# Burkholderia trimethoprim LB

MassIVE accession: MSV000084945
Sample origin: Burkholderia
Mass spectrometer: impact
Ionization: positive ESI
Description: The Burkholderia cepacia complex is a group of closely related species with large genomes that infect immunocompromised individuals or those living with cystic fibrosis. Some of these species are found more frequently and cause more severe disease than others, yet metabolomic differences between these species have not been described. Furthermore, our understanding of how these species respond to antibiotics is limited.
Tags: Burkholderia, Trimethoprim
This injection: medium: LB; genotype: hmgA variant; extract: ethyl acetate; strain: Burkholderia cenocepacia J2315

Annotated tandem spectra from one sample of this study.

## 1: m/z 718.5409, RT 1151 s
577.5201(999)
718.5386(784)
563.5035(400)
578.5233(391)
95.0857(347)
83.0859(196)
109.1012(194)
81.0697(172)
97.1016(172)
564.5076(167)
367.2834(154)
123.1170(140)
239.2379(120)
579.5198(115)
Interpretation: Fragments are those of a phosphatidylethanolamine. Mass fits PE 34:1, C39H76NO8P, as [M+H]+.
Annotated peaks: m/z 81.0697 C6H9+; m/z 83.0859 C6H11+; m/z 95.0857 C7H11+; m/z 97.1016 C7H13+; m/z 109.1012 C8H13+; m/z 123.1170 C9H15+; m/z 367.2834 C22H39O4+; m/z 563.5035 C36H67O4+; m/z 577.5201 C37H69O4+; m/z 718.5386 precursor

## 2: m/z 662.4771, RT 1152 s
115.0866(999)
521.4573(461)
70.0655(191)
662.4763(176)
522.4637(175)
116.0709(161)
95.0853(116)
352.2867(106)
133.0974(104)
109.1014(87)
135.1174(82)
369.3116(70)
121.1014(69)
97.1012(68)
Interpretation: PE 30:1, C35H68NO8P, [M+H]+; phosphatidylethanolamine by its class-specific fragments.
Annotated peaks: m/z 70.0655 C4H8N+; m/z 95.0853 C7H11+; m/z 97.1012 C7H13+; m/z 109.1014 C8H13+; m/z 116.0709 C5H10NO2+; m/z 121.1014 C9H13+; m/z 135.1174 C10H15+; m/z 521.4573 C33H61O4+; m/z 522.4637 C29H65NO4P+; m/z 662.4763 precursor

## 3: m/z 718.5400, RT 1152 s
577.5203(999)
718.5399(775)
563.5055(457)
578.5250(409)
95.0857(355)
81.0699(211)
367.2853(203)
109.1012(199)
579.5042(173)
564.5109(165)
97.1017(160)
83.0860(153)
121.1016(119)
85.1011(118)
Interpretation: Fragments are those of a phosphatidylethanolamine. Mass fits PE 34:1, C39H76NO8P, as [M+H]+.
Annotated peaks: m/z 81.0699 C6H9+; m/z 83.0860 C6H11+; m/z 85.1011 C6H13+; m/z 95.0857 C7H11+; m/z 97.1017 C7H13+; m/z 109.1012 C8H13+; m/z 121.1016 C9H13+; m/z 577.5203 C37H69O4+; m/z 718.5399 precursor

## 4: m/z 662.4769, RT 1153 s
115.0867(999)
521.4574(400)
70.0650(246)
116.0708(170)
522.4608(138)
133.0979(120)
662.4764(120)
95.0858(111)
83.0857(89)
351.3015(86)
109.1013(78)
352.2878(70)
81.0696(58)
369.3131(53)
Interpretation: Level 3: PE 30:1 | C35H68NO8P | [M+H]+.
Annotated peaks: m/z 70.0650 C4H8N+; m/z 81.0696 C6H9+; m/z 83.0857 C6H11+; m/z 95.0858 C7H11+; m/z 109.1013 C8H13+; m/z 116.0708 C5H10NO2+; m/z 351.3015 C19H44O3P+; m/z 521.4574 C33H61O4+; m/z 662.4764 precursor

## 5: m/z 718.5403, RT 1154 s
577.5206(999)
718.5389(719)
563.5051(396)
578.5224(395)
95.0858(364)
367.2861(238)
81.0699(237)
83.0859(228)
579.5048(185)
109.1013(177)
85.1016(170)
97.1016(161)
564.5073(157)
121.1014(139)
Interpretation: phosphatidylethanolamine; PE 34:1; C39H76NO8P; [M+H]+.
Annotated peaks: m/z 81.0699 C6H9+; m/z 83.0859 C6H11+; m/z 85.1016 C6H13+; m/z 95.0858 C7H11+; m/z 97.1016 C7H13+; m/z 109.1013 C8H13+; m/z 121.1014 C9H13+; m/z 367.2861 C25H37NO+•; m/z 718.5389 precursor

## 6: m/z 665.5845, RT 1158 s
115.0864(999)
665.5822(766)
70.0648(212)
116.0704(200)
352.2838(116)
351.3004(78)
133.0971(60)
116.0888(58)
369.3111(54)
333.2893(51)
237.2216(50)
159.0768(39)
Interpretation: C40H77N2O5+; most likely C40H76N2O5 as [M+H]+. No structure assigned. Class: Carboxylic acids and derivatives.
Chance of each structure for C40H76N2O5 [M+H]+: CCCCCCCCCCCCCC(CC(=O)NC(CCCN)C(=O)O)OC(=O)CCCCCCCCCC1CC1CCCCCC, p=47%; CCCCCCCCCC=CCCCCCCCC(=O)OC(CCCCCCCC)CCCCCCC(=O)NC(CCCN)C(=O)O, p=12%; CCCCCCC=CCCCCCCCC(=O)OC(CCCCCCCCCC)CCCCCCCC(=O)NC(CCCN)C(=O)O, p=3%; other, p=38%
Annotated peaks: m/z 70.0648 C4H8N+; m/z 115.0864 C5H11N2O+; m/z 116.0704 C5H10NO2+; m/z 133.0971 C5H13N2O2+; m/z 237.2216 C16H29O+; m/z 333.2893 C21H37N2O+; m/z 351.3004 C21H39N2O2+; m/z 352.2838 C21H38NO3+; m/z 369.3111 C21H41N2O3+; m/z 665.5822 precursor

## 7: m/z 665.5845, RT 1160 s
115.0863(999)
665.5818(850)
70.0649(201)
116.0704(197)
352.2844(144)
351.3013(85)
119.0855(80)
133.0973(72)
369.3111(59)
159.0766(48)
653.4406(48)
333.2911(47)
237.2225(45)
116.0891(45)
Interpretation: C40H77N2O5+; most likely C40H76N2O5 as [M+H]+. No structure assigned. Class: Carboxylic acids and derivatives.
Chance of each structure for C40H76N2O5 [M+H]+: CCCCCCCCCCCCCC(CC(=O)NC(CCCN)C(=O)O)OC(=O)CCCCCCCCCC1CC1CCCCCC, p=47%; CCCCCCCCCC=CCCCCCCCC(=O)OC(CCCCCCCC)CCCCCCC(=O)NC(CCCN)C(=O)O, p=12%; CCCCCCC=CCCCCCCCC(=O)OC(CCCCCCCCCC)CCCCCCCC(=O)NC(CCCN)C(=O)O, p=3%; other, p=38%
Annotated peaks: m/z 70.0649 C4H8N+; m/z 115.0863 C5H11N2O+; m/z 116.0704 C5H10NO2+; m/z 119.0855 C9H11+; m/z 133.0973 C5H13N2O2+; m/z 159.0766 C6H11N2O3+; m/z 351.3013 C21H39N2O2+; m/z 352.2844 C21H38NO3+; m/z 369.3111 C21H41N2O3+; m/z 665.5818 precursor

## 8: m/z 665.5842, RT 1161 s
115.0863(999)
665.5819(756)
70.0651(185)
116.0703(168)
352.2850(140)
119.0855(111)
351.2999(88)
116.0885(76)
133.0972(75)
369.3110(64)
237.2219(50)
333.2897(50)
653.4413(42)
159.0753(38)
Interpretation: C40H77N2O5+; most likely C40H76N2O5 as [M+H]+. No structure assigned. Class: Carboxylic acids and derivatives.
Chance of each structure for C40H76N2O5 [M+H]+: CCCCCCCCCCCCCC(CC(=O)NC(CCCN)C(=O)O)OC(=O)CCCCCCCCCC1CC1CCCCCC, p=47%; CCCCCCCCCC=CCCCCCCCC(=O)OC(CCCCCCCC)CCCCCCC(=O)NC(CCCN)C(=O)O, p=12%; CCCCCCC=CCCCCCCCC(=O)OC(CCCCCCCCCC)CCCCCCCC(=O)NC(CCCN)C(=O)O, p=3%; other, p=38%
Annotated peaks: m/z 70.0651 C4H8N+; m/z 115.0863 C5H11N2O+; m/z 116.0703 C5H10NO2+; m/z 119.0855 C9H11+; m/z 133.0972 C5H13N2O2+; m/z 237.2219 C16H29O+; m/z 333.2897 C21H37N2O+; m/z 351.2999 C21H39N2O2+; m/z 352.2850 C21H38NO3+; m/z 369.3110 C21H41N2O3+; m/z 665.5819 precursor

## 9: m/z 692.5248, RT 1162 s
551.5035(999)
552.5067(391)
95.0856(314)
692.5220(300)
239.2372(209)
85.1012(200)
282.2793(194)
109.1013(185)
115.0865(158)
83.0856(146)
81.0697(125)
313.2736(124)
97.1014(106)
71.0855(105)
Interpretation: PE 32:0, C37H74NO8P, [M+H]+; phosphatidylethanolamine by its class-specific fragments.
Annotated peaks: m/z 71.0855 C5H11+; m/z 81.0697 C6H9+; m/z 83.0856 C6H11+; m/z 85.1012 C6H13+; m/z 95.0856 C7H11+; m/z 97.1014 C7H13+; m/z 109.1013 C8H13+; m/z 239.2372 C16H31O+; m/z 282.2793 C18H36NO+; m/z 313.2736 C19H37O3+; m/z 551.5035 C35H67O4+; m/z 692.5220 precursor

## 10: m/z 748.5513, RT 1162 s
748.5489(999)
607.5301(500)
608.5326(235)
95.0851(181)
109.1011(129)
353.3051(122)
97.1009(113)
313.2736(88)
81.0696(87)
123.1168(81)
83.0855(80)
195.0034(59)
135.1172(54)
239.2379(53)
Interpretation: Composition C40H79NO9P+; not identified further. Class: Glycerophospholipids.
Annotated peaks: m/z 81.0696 C6H9+; m/z 83.0855 C6H11+; m/z 95.0851 C7H11+; m/z 97.1009 C7H13+; m/z 109.1011 C8H13+; m/z 123.1168 C9H15+; m/z 135.1172 C10H15+; m/z 313.2736 C19H37O3+; m/z 353.3051 C22H41O3+; m/z 607.5301 C38H71O5+; m/z 748.5489 precursor

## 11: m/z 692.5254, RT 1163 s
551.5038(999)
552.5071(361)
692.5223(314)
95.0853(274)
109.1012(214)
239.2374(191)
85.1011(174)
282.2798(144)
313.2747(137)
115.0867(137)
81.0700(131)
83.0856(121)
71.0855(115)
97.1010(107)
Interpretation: Level 3: PE 32:0 | C37H74NO8P | [M+H]+.
Annotated peaks: m/z 71.0855 C5H11+; m/z 81.0700 C6H9+; m/z 83.0856 C6H11+; m/z 85.1011 C6H13+; m/z 95.0853 C7H11+; m/z 97.1010 C7H13+; m/z 109.1012 C8H13+; m/z 239.2374 C16H31O+; m/z 282.2798 C18H36NO+; m/z 551.5038 C35H67O4+; m/z 692.5223 precursor

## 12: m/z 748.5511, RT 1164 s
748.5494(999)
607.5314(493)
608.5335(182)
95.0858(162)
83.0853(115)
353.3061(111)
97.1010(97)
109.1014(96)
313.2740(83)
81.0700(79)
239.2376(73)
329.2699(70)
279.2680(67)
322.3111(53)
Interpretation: C40H79NO9P+; most likely C40H78NO9P as [M+H]+. No structure assigned.
Annotated peaks: m/z 81.0700 C6H9+; m/z 83.0853 C6H11+; m/z 95.0858 C7H11+; m/z 97.1010 C7H13+; m/z 109.1014 C8H13+; m/z 279.2680 C19H35O+; m/z 313.2740 C19H37O3+; m/z 322.3111 C21H40NO+; m/z 329.2699 C22H35NO+•; m/z 353.3061 C25H39N+•; m/z 748.5494 precursor

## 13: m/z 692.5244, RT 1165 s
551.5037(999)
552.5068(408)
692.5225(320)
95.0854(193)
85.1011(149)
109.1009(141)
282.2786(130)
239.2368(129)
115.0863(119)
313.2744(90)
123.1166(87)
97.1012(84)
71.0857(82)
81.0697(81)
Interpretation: [M+H]+ of PE 32:0, C37H74NO8P (rule-based lipid annotation).
Annotated peaks: m/z 71.0857 C5H11+; m/z 81.0697 C6H9+; m/z 85.1011 C6H13+; m/z 95.0854 C7H11+; m/z 97.1012 C7H13+; m/z 109.1009 C8H13+; m/z 123.1166 C9H15+; m/z 239.2368 C16H31O+; m/z 282.2786 C18H36NO+; m/z 313.2744 C19H37O3+; m/z 551.5037 C35H67O4+; m/z 692.5225 precursor

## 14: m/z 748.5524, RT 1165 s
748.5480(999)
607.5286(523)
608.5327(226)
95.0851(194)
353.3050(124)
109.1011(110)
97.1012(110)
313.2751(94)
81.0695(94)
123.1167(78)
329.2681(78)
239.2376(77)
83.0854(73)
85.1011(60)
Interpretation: C40H79NO9P+; most likely C40H78NO9P as [M+H]+. No structure assigned. Class: Glycerophospholipids.
Annotated peaks: m/z 81.0695 C6H9+; m/z 83.0854 C6H11+; m/z 85.1011 C6H13+; m/z 95.0851 C7H11+; m/z 97.1012 C7H13+; m/z 109.1011 C8H13+; m/z 123.1167 C9H15+; m/z 239.2376 C16H31O+; m/z 313.2751 C22H35N+•; m/z 329.2681 C19H37O4+; m/z 353.3050 C22H41O3+; m/z 607.5286 C38H71O5+; m/z 748.5480 precursor

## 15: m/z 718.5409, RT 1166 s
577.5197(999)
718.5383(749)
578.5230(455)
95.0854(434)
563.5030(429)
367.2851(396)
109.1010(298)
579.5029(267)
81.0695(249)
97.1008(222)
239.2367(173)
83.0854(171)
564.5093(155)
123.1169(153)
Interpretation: phosphatidylethanolamine; PE 34:1; C39H76NO8P; [M+H]+.
Annotated peaks: m/z 81.0695 C6H9+; m/z 83.0854 C6H11+; m/z 95.0854 C7H11+; m/z 97.1008 C7H13+; m/z 109.1010 C8H13+; m/z 123.1169 C9H15+; m/z 239.2367 C16H31O+; m/z 367.2851 C22H39O4+; m/z 563.5030 C36H67O4+; m/z 577.5197 C37H69O4+; m/z 718.5383 precursor

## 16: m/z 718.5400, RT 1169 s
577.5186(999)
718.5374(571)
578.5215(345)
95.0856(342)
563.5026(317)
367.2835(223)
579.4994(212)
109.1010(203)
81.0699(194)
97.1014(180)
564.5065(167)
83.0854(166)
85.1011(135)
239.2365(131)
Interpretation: phosphatidylethanolamine; PE 34:1; C39H76NO8P; [M+H]+.
Annotated peaks: m/z 81.0699 C6H9+; m/z 83.0854 C6H11+; m/z 85.1011 C6H13+; m/z 95.0856 C7H11+; m/z 97.1014 C7H13+; m/z 109.1010 C8H13+; m/z 239.2365 C16H31O+; m/z 367.2835 C22H39O4+; m/z 563.5026 C36H67O4+; m/z 577.5186 C37H69O4+; m/z 579.4994 C36H67O5+; m/z 718.5374 precursor

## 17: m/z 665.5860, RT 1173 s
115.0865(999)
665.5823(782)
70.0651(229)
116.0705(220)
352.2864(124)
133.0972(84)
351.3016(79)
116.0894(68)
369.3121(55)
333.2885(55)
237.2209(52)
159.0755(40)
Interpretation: C40H77N2O5+; most likely C40H76N2O5 as [M+H]+. No structure assigned. Class: Carboxylic acids and derivatives.
Chance of each structure for C40H76N2O5 [M+H]+: CCCCCCCCCCCCCC(CC(=O)NC(CCCN)C(=O)O)OC(=O)CCCCCCCCCC1CC1CCCCCC, p=47%; CCCCCCCCCC=CCCCCCCCC(=O)OC(CCCCCCCC)CCCCCCC(=O)NC(CCCN)C(=O)O, p=12%; CCCCCCC=CCCCCCCCC(=O)OC(CCCCCCCCCC)CCCCCCCC(=O)NC(CCCN)C(=O)O, p=3%; other, p=38%
Annotated peaks: m/z 70.0651 C4H8N+; m/z 115.0865 C5H11N2O+; m/z 116.0705 C5H10NO2+; m/z 133.0972 C5H13N2O2+; m/z 159.0755 C6H11N2O3+; m/z 237.2209 C16H29O+; m/z 333.2885 C21H37N2O+; m/z 352.2864 C24H36N2+•; m/z 369.3121 C21H41N2O3+; m/z 665.5823 precursor

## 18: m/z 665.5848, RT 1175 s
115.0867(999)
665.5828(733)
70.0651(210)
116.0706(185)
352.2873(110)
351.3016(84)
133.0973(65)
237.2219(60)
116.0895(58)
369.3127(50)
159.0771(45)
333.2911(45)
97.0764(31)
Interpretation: C40H77N2O5+; most likely C40H76N2O5 as [M+H]+. No structure assigned. Class: Carboxylic acids and derivatives.
Chance of each structure for C40H76N2O5 [M+H]+: CCCCCCCCCCCCCC(CC(=O)NC(CCCN)C(=O)O)OC(=O)CCCCCCCCCC1CC1CCCCCC, p=47%; CCCCCCCCCC=CCCCCCCCC(=O)OC(CCCCCCCC)CCCCCCC(=O)NC(CCCN)C(=O)O, p=12%; CCCCCCC=CCCCCCCCC(=O)OC(CCCCCCCCCC)CCCCCCCC(=O)NC(CCCN)C(=O)O, p=3%; other, p=38%
Annotated peaks: m/z 70.0651 C4H8N+; m/z 115.0867 C5H11N2O+; m/z 116.0706 C5H10NO2+; m/z 133.0973 C5H13N2O2+; m/z 159.0771 C6H11N2O3+; m/z 237.2219 C16H29O+; m/z 352.2873 C24H36N2+•; m/z 665.5828 precursor

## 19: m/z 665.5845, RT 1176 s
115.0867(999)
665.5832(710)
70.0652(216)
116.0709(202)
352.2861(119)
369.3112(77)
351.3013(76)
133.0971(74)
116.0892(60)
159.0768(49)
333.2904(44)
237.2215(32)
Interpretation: C40H77N2O5+; most likely C40H76N2O5 as [M+H]+. No structure assigned. Class: Carboxylic acids and derivatives.
Chance of each structure for C40H76N2O5 [M+H]+: CCCCCCCCCCCCCC(CC(=O)NC(CCCN)C(=O)O)OC(=O)CCCCCCCCCC1CC1CCCCCC, p=47%; CCCCCCCCCC=CCCCCCCCC(=O)OC(CCCCCCCC)CCCCCCC(=O)NC(CCCN)C(=O)O, p=12%; CCCCCCC=CCCCCCCCC(=O)OC(CCCCCCCCCC)CCCCCCCC(=O)NC(CCCN)C(=O)O, p=3%; other, p=38%
Annotated peaks: m/z 70.0652 C4H8N+; m/z 115.0867 C5H11N2O+; m/z 116.0709 C5H10NO2+; m/z 133.0971 C5H13N2O2+; m/z 159.0768 C6H11N2O3+; m/z 333.2904 C21H37N2O+; m/z 351.3013 C21H39N2O2+; m/z 352.2861 C24H36N2+•; m/z 369.3112 C21H41N2O3+; m/z 665.5832 precursor

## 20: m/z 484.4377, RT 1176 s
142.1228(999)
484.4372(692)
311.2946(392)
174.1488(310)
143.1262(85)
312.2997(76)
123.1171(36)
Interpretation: Best ion formula, uncertain: C29H58NO4+. Class: Fatty Acyls.
Annotated peaks: m/z 142.1228 C8H16NO+; m/z 174.1488 C9H20NO2+; m/z 311.2946 C20H39O2+; m/z 484.4372 precursor

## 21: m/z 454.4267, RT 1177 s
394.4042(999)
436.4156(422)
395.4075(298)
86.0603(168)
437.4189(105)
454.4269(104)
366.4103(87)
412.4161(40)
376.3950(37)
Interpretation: C28H56NO3+; most likely C28H55NO3 as [M+H]+. No structure assigned.
Chance of each structure for C28H55NO3 [M+H]+: CCCCCCCCCCCCCCCCCCCCCCCC(=O)C(CO)NC(C)=O (in silico), p=12%; other, p=88%
Annotated peaks: m/z 86.0603 C4H8NO+; m/z 366.4103 C25H52N+; m/z 394.4042 C26H52NO+; m/z 436.4156 C28H54NO2+; m/z 454.4269 precursor

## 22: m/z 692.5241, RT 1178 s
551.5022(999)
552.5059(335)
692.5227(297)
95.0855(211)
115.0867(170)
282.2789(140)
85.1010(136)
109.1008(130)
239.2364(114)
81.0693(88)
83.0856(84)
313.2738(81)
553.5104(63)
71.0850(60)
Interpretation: Level 3: PE 32:0 | C37H74NO8P | [M+H]+.
Annotated peaks: m/z 71.0850 C5H11+; m/z 81.0693 C6H9+; m/z 83.0856 C6H11+; m/z 85.1010 C6H13+; m/z 95.0855 C7H11+; m/z 109.1008 C8H13+; m/z 239.2364 C16H31O+; m/z 282.2789 C18H36NO+; m/z 313.2738 C19H37O3+; m/z 551.5022 C35H67O4+; m/z 692.5227 precursor

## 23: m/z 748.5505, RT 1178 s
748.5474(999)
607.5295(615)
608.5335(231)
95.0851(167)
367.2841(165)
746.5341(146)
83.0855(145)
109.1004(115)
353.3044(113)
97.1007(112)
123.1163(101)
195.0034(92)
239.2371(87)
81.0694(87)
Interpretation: Composition C40H79NO9P+; not identified further. Class: Glycerophospholipids.
Annotated peaks: m/z 81.0694 C6H9+; m/z 83.0855 C6H11+; m/z 95.0851 C7H11+; m/z 97.1007 C7H13+; m/z 109.1004 C8H13+; m/z 123.1163 C9H15+; m/z 239.2371 C16H31O+; m/z 353.3044 C22H41O3+; m/z 367.2841 C22H39O4+; m/z 607.5295 C38H71O5+; m/z 748.5474 precursor

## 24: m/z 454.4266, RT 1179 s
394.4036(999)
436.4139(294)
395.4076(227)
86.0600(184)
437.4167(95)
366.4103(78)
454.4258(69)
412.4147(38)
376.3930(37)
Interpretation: C28H56NO3+; most likely C28H55NO3 as [M+H]+. No structure assigned.
Chance of each structure for C28H55NO3 [M+H]+: CCCCCCCCCCCCCCCCCCCCCCCC(=O)C(CO)NC(C)=O (in silico), p=12%; other, p=88%
Annotated peaks: m/z 86.0600 C4H8NO+; m/z 366.4103 C25H52N+; m/z 394.4036 C26H52NO+; m/z 436.4139 C28H54NO2+; m/z 454.4258 precursor

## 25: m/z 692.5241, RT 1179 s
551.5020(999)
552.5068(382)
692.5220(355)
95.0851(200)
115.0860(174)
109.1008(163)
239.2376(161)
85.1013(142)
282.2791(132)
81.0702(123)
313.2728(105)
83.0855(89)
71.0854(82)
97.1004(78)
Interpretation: PE 32:0, C37H74NO8P, [M+H]+; phosphatidylethanolamine by its class-specific fragments.
Annotated peaks: m/z 71.0854 C5H11+; m/z 81.0702 C6H9+; m/z 83.0855 C6H11+; m/z 85.1013 C6H13+; m/z 95.0851 C7H11+; m/z 97.1004 C7H13+; m/z 109.1008 C8H13+; m/z 239.2376 C16H31O+; m/z 282.2791 C18H36NO+; m/z 313.2728 C19H37O3+; m/z 551.5020 C35H67O4+; m/z 692.5220 precursor

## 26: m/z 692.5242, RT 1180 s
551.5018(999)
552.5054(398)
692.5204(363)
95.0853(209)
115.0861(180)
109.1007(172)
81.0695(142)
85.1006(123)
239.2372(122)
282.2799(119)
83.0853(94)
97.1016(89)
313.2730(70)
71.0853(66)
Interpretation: Fragments are those of a phosphatidylethanolamine. Mass fits PE 32:0, C37H74NO8P, as [M+H]+.
Annotated peaks: m/z 71.0853 C5H11+; m/z 81.0695 C6H9+; m/z 83.0853 C6H11+; m/z 85.1006 C6H13+; m/z 95.0853 C7H11+; m/z 97.1016 C7H13+; m/z 109.1007 C8H13+; m/z 239.2372 C16H31O+; m/z 313.2730 C19H37O3+; m/z 551.5018 C35H67O4+; m/z 692.5204 precursor

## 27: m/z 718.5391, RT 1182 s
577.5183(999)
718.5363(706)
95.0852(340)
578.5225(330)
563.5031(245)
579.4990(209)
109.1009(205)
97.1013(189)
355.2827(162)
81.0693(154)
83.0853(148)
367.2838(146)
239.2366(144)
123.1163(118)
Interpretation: Fragments are those of a phosphatidylethanolamine. Mass fits PE 34:1, C39H76NO8P, as [M+H]+.
Annotated peaks: m/z 81.0693 C6H9+; m/z 83.0853 C6H11+; m/z 95.0852 C7H11+; m/z 97.1013 C7H13+; m/z 109.1009 C8H13+; m/z 123.1163 C9H15+; m/z 239.2366 C16H31O+; m/z 355.2827 C21H39O4+; m/z 367.2838 C22H39O4+; m/z 563.5031 C36H67O4+; m/z 577.5183 C37H69O4+; m/z 579.4990 C36H67O5+; m/z 718.5363 precursor

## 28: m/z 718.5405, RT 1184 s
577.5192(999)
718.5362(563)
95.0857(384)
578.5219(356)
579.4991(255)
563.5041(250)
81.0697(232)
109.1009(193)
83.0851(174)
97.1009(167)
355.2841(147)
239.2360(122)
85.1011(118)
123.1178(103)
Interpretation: phosphatidylethanolamine; PE 34:1; C39H76NO8P; [M+H]+.
Annotated peaks: m/z 81.0697 C6H9+; m/z 83.0851 C6H11+; m/z 85.1011 C6H13+; m/z 95.0857 C7H11+; m/z 97.1009 C7H13+; m/z 109.1009 C8H13+; m/z 239.2360 C16H31O+; m/z 355.2841 C21H39O4+; m/z 563.5041 C36H67O4+; m/z 577.5192 C37H69O4+; m/z 579.4991 C36H67O5+; m/z 718.5362 precursor

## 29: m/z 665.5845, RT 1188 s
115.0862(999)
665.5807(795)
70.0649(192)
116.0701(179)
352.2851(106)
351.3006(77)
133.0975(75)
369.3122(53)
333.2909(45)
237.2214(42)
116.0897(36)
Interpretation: C40H77N2O5+; most likely C40H76N2O5 as [M+H]+. No structure assigned. Class: Carboxylic acids and derivatives.
Chance of each structure for C40H76N2O5 [M+H]+: CCCCCCCCCCCCCC(CC(=O)NC(CCCN)C(=O)O)OC(=O)CCCCCCCCCC1CC1CCCCCC, p=47%; CCCCCCCCCC=CCCCCCCCC(=O)OC(CCCCCCCC)CCCCCCC(=O)NC(CCCN)C(=O)O, p=12%; CCCCCCC=CCCCCCCCC(=O)OC(CCCCCCCCCC)CCCCCCCC(=O)NC(CCCN)C(=O)O, p=3%; other, p=38%
Annotated peaks: m/z 70.0649 C4H8N+; m/z 115.0862 C5H11N2O+; m/z 116.0701 C5H10NO2+; m/z 133.0975 C5H13N2O2+; m/z 237.2214 C16H29O+; m/z 333.2909 C21H37N2O+; m/z 351.3006 C21H39N2O2+; m/z 352.2851 C21H38NO3+; m/z 665.5807 precursor

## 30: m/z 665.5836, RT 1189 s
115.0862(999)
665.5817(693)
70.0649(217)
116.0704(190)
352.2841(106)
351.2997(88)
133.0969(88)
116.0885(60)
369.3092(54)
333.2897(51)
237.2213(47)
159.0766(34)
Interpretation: C40H77N2O5+; most likely C40H76N2O5 as [M+H]+. No structure assigned.
Chance of each structure for C40H76N2O5 [M+H]+: CCCCCCCCCCCCCC(CC(=O)NC(CCCN)C(=O)O)OC(=O)CCCCCCCCCC1CC1CCCCCC, p=47%; CCCCCCCCCC=CCCCCCCCC(=O)OC(CCCCCCCC)CCCCCCC(=O)NC(CCCN)C(=O)O, p=12%; CCCCCCC=CCCCCCCCC(=O)OC(CCCCCCCCCC)CCCCCCCC(=O)NC(CCCN)C(=O)O, p=3%; other, p=38%
Annotated peaks: m/z 70.0649 C4H8N+; m/z 115.0862 C5H11N2O+; m/z 116.0704 C5H10NO2+; m/z 133.0969 C5H13N2O2+; m/z 237.2213 C16H29O+; m/z 333.2897 C21H37N2O+; m/z 351.2997 C21H39N2O2+; m/z 352.2841 C21H38NO3+; m/z 369.3092 C21H41N2O3+; m/z 665.5817 precursor

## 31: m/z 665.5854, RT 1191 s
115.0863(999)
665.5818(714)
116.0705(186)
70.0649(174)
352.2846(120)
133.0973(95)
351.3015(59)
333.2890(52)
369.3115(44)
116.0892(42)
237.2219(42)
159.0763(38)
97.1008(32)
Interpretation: C40H77N2O5+; most likely C40H76N2O5 as [M+H]+. No structure assigned. Class: Carboxylic acids and derivatives.
Chance of each structure for C40H76N2O5 [M+H]+: CCCCCCCCCCCCCC(CC(=O)NC(CCCN)C(=O)O)OC(=O)CCCCCCCCCC1CC1CCCCCC, p=47%; CCCCCCCCCC=CCCCCCCCC(=O)OC(CCCCCCCC)CCCCCCC(=O)NC(CCCN)C(=O)O, p=12%; CCCCCCC=CCCCCCCCC(=O)OC(CCCCCCCCCC)CCCCCCCC(=O)NC(CCCN)C(=O)O, p=3%; other, p=38%
Annotated peaks: m/z 70.0649 C4H8N+; m/z 115.0863 C5H11N2O+; m/z 116.0705 C5H10NO2+; m/z 133.0973 C5H13N2O2+; m/z 237.2219 C16H29O+; m/z 333.2890 C21H37N2O+; m/z 352.2846 C21H38NO3+; m/z 369.3115 C21H41N2O3+; m/z 665.5818 precursor

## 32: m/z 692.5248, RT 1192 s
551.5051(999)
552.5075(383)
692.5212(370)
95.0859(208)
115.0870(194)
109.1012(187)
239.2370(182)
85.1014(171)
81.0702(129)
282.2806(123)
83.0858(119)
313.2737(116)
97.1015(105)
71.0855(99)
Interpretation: Lipid: PE 32:0 (C37H74NO8P, [M+H]+).
Annotated peaks: m/z 71.0855 C5H11+; m/z 81.0702 C6H9+; m/z 83.0858 C6H11+; m/z 85.1014 C6H13+; m/z 95.0859 C7H11+; m/z 97.1015 C7H13+; m/z 109.1012 C8H13+; m/z 239.2370 C16H31O+; m/z 313.2737 C19H37O3+; m/z 692.5212 precursor

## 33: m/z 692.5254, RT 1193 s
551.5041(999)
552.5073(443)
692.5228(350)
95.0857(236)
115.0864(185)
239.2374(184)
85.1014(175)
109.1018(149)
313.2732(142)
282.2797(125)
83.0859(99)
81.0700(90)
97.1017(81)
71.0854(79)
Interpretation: Lipid: PE 32:0 (C37H74NO8P, [M+H]+).
Annotated peaks: m/z 71.0854 C5H11+; m/z 81.0700 C6H9+; m/z 83.0859 C6H11+; m/z 85.1014 C6H13+; m/z 95.0857 C7H11+; m/z 97.1017 C7H13+; m/z 109.1018 C8H13+; m/z 239.2374 C16H31O+; m/z 282.2797 C18H36NO+; m/z 313.2732 C19H37O3+; m/z 551.5041 C35H67O4+; m/z 692.5228 precursor
